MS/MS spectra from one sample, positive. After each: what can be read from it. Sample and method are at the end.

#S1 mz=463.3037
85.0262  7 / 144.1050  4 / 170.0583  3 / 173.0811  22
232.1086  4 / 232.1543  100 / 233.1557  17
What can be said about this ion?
Composition C22H43N2O8+; not identified further. RT 45 s.
Peak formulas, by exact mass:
173.0811 = C8H13O4+
232.1543 = C11H22NO4+

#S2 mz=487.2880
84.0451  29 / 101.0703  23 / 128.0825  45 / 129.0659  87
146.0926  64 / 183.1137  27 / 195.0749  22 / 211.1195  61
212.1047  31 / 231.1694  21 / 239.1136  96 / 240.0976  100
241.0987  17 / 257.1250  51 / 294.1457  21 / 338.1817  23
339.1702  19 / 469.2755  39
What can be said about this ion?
C21H39N6O7+; most likely C21H38N6O7 as [M+H]+. No structure assigned. RT 176 s.
Peak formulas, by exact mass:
84.0451 = C4H6NO+
101.0703 = C4H9N2O+
128.0825 = C5H10N3O+
129.0659 = C5H9N2O2+
146.0926 = C5H12N3O2+
183.1137 = C9H15N2O2+
211.1195 = C9H15N4O2+
212.1047 = C11H16O4+•
240.0976 = C10H14N3O4+
257.1250 = C10H17N4O4+
294.1457 = C14H20N3O4+ (C7H19N3O3 lost)
338.1817 = C15H24N5O4+ (C6H15NO3 lost)
469.2755 = C21H37N6O6+ (H2O lost)
Ranked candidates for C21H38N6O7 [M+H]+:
CC(C)CC(NC(=O)C(NC(=O)C(CCC(N)=O)NC(=O)C(N)CCC(N)=O)C(C)C)C(=O)O (in silico), p=0.13
CCC(C)C(NC(=O)C(NC(=O)C(CCC(N)=O)NC(=O)C(N)CCC(N)=O)C(C)C)C(=O)O (in silico), p=0.05
something else, p=0.82

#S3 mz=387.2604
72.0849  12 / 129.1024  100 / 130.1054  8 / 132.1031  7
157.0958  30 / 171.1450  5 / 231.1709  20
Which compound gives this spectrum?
C18H35N4O5+; most likely C18H34N4O5 as [M+H]+. No structure assigned. RT 216 s.
Peak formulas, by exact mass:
129.1024 = C6H13N2O+
132.1031 = C6H14NO2+
231.1709 = C11H23N2O3+ (C7H12N2O2 lost)
Ranked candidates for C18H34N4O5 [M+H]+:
CC(C)CC(NC(=O)C(NC(=O)C(NC(=O)CN)C(C)C)C(C)C)C(=O)O (in silico), p=0.09
CCC(C)C(NC(=O)C(NC(=O)C(NC(=O)CN)C(C)C)C(C)C)C(=O)O (in silico), p=0.06
something else, p=0.85

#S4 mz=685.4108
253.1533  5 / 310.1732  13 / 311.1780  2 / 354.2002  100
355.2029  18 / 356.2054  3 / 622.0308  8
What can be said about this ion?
C30H58N6NaO10+; most likely C15H29N3O5 as [2M+Na]+. No structure assigned. This ion alone may not settle the call. RT 226 s.
Peak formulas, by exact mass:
253.1533 = C11H22N2NaO3+

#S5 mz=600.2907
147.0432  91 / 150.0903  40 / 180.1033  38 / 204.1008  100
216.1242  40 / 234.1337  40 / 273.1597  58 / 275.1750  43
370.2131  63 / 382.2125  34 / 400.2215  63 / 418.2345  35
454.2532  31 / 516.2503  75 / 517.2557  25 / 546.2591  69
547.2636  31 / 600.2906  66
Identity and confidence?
C31H42N3O9+; most likely C31H41N3O9 as [M+H]+. No structure assigned. RT 227 s.
Peak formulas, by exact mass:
147.0432 = C7H5N3O+•
180.1033 = C10H14NO2+
216.1242 = C10H18NO4+
234.1337 = C10H20NO5+
273.1597 = C16H21N2O2+
275.1750 = C16H23N2O2+
370.2131 = C21H28N3O3+
382.2125 = C22H28N3O3+
400.2215 = C19H32N2O7+•
418.2345 = C22H32N3O5+ (C9H10O4 lost)
454.2532 = C22H36N3O7+ (C9H6O2 lost)
516.2503 = C30H34N3O5+ (CH8O4 lost)
546.2591 = C31H36N3O6+ (3 H2O lost)
600.2906 = C31H42N3O9+ precursor
Ranked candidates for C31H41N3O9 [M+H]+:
O=C(C=Cc1ccc(O)cc1)NCCCN(CCCCNCC(=O)C(O)C(O)C(O)CO)C(=O)C=Cc1ccc(O)cc1 (in silico), p=0.14
something else, p=0.86

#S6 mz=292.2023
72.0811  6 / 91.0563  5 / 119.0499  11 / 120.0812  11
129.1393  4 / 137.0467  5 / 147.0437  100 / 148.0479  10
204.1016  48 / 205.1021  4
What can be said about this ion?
C16H26N3O2+; most likely C16H25N3O2 as [M+H]+. No structure assigned. RT 229 s.
Peak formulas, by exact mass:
72.0811 = C4H10N+
119.0499 = C8H7O+ (C8H19N3O lost)
120.0812 = C8H10N+ (C8H16N2O2 lost)
129.1393 = C7H17N2+ (C9H9NO2 lost)
147.0437 = C9H7O2+ (C7H19N3 lost)
204.1016 = C12H14NO2+ (C4H12N2 lost)
Ranked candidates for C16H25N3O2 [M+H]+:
p-Coumaroyl spermidine, NCCCNCCCCNC(=O)C=Cc1ccc(O)cc1, p=0.18
NCCCCNCCCNC(=O)C=Cc1ccc(O)cc1 (in silico), p=0.16
something else, p=0.66

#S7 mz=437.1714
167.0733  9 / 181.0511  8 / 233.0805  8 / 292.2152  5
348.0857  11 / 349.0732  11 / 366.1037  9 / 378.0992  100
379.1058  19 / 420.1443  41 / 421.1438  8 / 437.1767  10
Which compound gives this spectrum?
Precursor ion composition C24H25N2O6+; no structure assigned. RT 253 s.
Peak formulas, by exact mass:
233.0805 = C13H13O4+
348.0857 = C20H14NO5+ (C4H11NO lost)
349.0732 = C20H13O6+ (C4H12N2 lost)
378.0992 = C21H16NO6+ (C3H9N lost)
379.1058 = C21H17NO6+•
420.1443 = C24H22NO6+ (NH3 lost)
437.1767 = C24H25N2O6+ precursor

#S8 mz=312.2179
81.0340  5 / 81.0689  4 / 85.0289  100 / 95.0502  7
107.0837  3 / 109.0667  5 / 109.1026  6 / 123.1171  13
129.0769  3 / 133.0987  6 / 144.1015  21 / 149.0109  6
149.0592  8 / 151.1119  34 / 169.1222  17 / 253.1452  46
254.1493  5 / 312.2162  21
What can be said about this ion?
Fragments are those of a acylcarnitine. Mass fits CAR 10:2, C17H29NO4, as [M+H]+. The chain is known only by its carbons and double bonds. RT 302 s.
Peak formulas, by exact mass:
81.0340 = C5H5O+
85.0289 = C4H5O2+
95.0502 = C6H7O+
123.1171 = C9H15+ (C8H15NO4 lost)
144.1015 = C7H14NO2+ (C10H16O2 lost)
149.0592 = C9H9O2+ (C8H21NO2 lost)
151.1119 = C10H15O+ (C7H15NO3 lost)
169.1222 = C10H17O2+ (C7H13NO2 lost)
253.1452 = C14H21O4+ (C3H9N lost)
312.2162 = C17H30NO4+ precursor

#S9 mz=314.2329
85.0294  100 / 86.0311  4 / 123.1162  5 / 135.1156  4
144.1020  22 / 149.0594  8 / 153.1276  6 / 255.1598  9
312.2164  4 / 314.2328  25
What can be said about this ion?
Fragments are those of a acylcarnitine. Mass fits CAR 10:1, C17H31NO4, as [M+H]+. The chain is known only by its carbons and double bonds. RT 308 s.
Peak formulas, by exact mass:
85.0294 = C4H5O2+
123.1162 = C9H15+ (C8H17NO4 lost)
144.1020 = C7H14NO2+ (C10H18O2 lost)
149.0594 = C9H9O2+ (C8H23NO2 lost)
153.1276 = C10H17O+ (C7H15NO3 lost)
255.1598 = C14H23O4+ (C3H9N lost)
314.2328 = C17H32NO4+ precursor

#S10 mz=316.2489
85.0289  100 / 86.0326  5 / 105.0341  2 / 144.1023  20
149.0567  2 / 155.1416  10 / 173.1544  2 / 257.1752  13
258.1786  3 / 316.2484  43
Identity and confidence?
[M+H]+ of CAR 10:0, C17H33NO4; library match, given at the level the spectrum supports. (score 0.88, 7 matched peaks). RT 326 s.
Peak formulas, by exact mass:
85.0289 = C4H5O2+
144.1023 = C7H14NO2+ (C10H20O2 lost)
257.1752 = C14H25O4+ (C3H9N lost)
316.2484 = C17H34NO4+ precursor

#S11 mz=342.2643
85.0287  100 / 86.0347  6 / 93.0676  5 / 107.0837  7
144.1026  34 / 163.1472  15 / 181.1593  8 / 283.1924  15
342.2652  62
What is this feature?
Level 3: CAR 12:1 | C19H35NO4 | [M+H]+. The chain is known only by its carbons and double bonds. RT 346 s.
Peak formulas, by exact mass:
85.0287 = C4H5O2+
144.1026 = C7H14NO2+ (C12H22O2 lost)
181.1593 = C12H21O+ (C7H15NO3 lost)
283.1924 = C16H27O4+ (C3H9N lost)
342.2652 = C19H36NO4+ precursor

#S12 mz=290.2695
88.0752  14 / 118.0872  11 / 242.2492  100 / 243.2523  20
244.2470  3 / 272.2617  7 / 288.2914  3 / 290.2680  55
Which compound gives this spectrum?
Tentative composition C16H36NO3+. RT 350 s.
Peak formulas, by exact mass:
88.0752 = C4H10NO+
118.0872 = C5H12NO2+ (C11H24O lost)
242.2492 = C15H32NO+ (CH4O2 lost)
290.2680 = C16H36NO3+ precursor
Ranked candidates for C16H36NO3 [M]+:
dodecyl-hydroxy-bis(2-hydroxyethyl)azanium, CCCCCCCCCCCC[N+](O)(CCO)CCO, p=0.43
something else, p=0.57

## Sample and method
Source given for the study: food metagenome
Instrument: maXis
Extract: ethanol-water
Material: food
Method: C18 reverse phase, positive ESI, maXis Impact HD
Title: GFOP - Food - Plate1-26;28
